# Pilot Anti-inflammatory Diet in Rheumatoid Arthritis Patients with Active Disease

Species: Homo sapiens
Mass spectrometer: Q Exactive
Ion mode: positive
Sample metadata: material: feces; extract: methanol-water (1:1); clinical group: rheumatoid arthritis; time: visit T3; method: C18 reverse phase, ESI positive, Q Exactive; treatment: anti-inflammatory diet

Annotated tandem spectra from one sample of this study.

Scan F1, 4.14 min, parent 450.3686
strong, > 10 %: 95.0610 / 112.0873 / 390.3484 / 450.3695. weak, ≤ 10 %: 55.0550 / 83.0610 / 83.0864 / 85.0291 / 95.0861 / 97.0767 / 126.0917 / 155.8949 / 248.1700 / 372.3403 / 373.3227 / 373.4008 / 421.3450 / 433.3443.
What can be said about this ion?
Ion formula C26H48N3O3+; adduct and structure open.
Chance of each structure for C26H47N3O3 [M+H]+: His-C20:0, CCCCCCCCCCCCCCCCCCCC(=O)NC(Cc1ncc[nH]1)C(=O)O 0.15; 2-(icosanoylamino)-3-(1H-imidazol-5-yl)propanoic acid, CCCCCCCCCCCCCCCCCCCC(=O)NC(Cc1cnc[nH]1)C(=O)O (in silico) 0.06; not listed 0.79
Peaks: m/z 450.3695 C26H48N3O3+ (precursor); m/z 433.3443 C26H45N2O3+ loss of NH3; m/z 421.3450 C25H45N2O3+ loss of CH3N; m/z 390.3484 C24H44N3O+ loss of C2H4O2; m/z 373.3227 C24H41N2O+ loss of C2H7NO2; m/z 126.0917 C7H12NO+; m/z 112.0873 C5H10N3+; m/z 97.0767 C5H9N2+; m/z 95.0861 C7H11+; m/z 95.0610 C5H7N2+; m/z 85.0291 C4H5O2+; m/z 83.0864 C6H11+; m/z 83.0610 C4H7N2+

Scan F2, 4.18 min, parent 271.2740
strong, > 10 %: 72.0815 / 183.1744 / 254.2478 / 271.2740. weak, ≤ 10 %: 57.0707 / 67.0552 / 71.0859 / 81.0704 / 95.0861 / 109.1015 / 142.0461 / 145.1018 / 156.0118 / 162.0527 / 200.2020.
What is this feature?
C16H35N2O+; most likely C16H34N2O as [M+H]+. No structure assigned. Likely class: Fatty Acyls.
Chance of each structure for C16H34N2O [M+H]+: putrescine-C12:0, CCCCCCCCCCCC(=O)NCCCCN 0.30; not listed 0.70
Peaks: m/z 271.2740 C16H35N2O+ (precursor); m/z 254.2478 C16H32NO+ loss of NH3; m/z 183.1744 C12H23O+ loss of C4H12N2; m/z 109.1015 C8H13+; m/z 95.0861 C7H11+; m/z 81.0704 C6H9+; m/z 72.0815 C4H10N+; m/z 57.0707 C4H9+

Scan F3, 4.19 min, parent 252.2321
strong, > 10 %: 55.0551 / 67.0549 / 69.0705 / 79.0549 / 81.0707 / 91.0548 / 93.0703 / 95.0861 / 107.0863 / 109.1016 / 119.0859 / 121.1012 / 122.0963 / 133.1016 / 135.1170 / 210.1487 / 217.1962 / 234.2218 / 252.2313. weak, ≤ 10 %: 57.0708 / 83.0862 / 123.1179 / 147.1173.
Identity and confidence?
C16H30NO+; most likely C16H29NO as [M+H]+. No structure assigned.
Peaks: m/z 252.2313 C16H30NO+ (precursor); m/z 234.2218 C16H28N+ loss of H2O; m/z 217.1962 C16H25+ loss of H2O + NH3; m/z 135.1170 C10H15+; m/z 133.1016 C10H13+; m/z 123.1179 C9H15+; m/z 122.0963 C8H12N+; m/z 121.1012 C9H13+; m/z 119.0859 C9H11+; m/z 109.1016 C8H13+; m/z 107.0863 C8H11+; m/z 95.0861 C7H11+; m/z 93.0703 C7H9+; m/z 91.0548 C7H7+; m/z 83.0862 C6H11+; m/z 81.0707 C6H9+; m/z 79.0549 C6H7+; m/z 69.0705 C5H9+; m/z 67.0549 C5H7+; m/z 57.0708 C4H9+; m/z 55.0551 C4H7+

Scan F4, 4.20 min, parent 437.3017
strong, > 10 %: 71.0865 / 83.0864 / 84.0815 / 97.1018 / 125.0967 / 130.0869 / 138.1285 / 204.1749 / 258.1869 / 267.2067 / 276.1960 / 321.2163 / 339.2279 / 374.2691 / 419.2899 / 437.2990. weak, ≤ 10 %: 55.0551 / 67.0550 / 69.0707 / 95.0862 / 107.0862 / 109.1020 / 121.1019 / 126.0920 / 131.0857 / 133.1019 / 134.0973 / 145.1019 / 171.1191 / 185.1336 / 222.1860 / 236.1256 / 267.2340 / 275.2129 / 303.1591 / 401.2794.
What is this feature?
Unknown.

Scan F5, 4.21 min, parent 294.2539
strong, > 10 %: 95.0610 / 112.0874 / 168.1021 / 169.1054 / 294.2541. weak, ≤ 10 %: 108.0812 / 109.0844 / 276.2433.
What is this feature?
C17H32N3O+; most likely C17H31N3O as [M+H]+. No structure assigned. Likely class: Fatty Acyls.
Peaks: m/z 294.2541 C17H32N3O+ (precursor); m/z 276.2433 C17H30N3+ loss of H2O; m/z 112.0874 C5H10N3+; m/z 108.0812 C7H10N+; m/z 95.0610 C5H7N2+
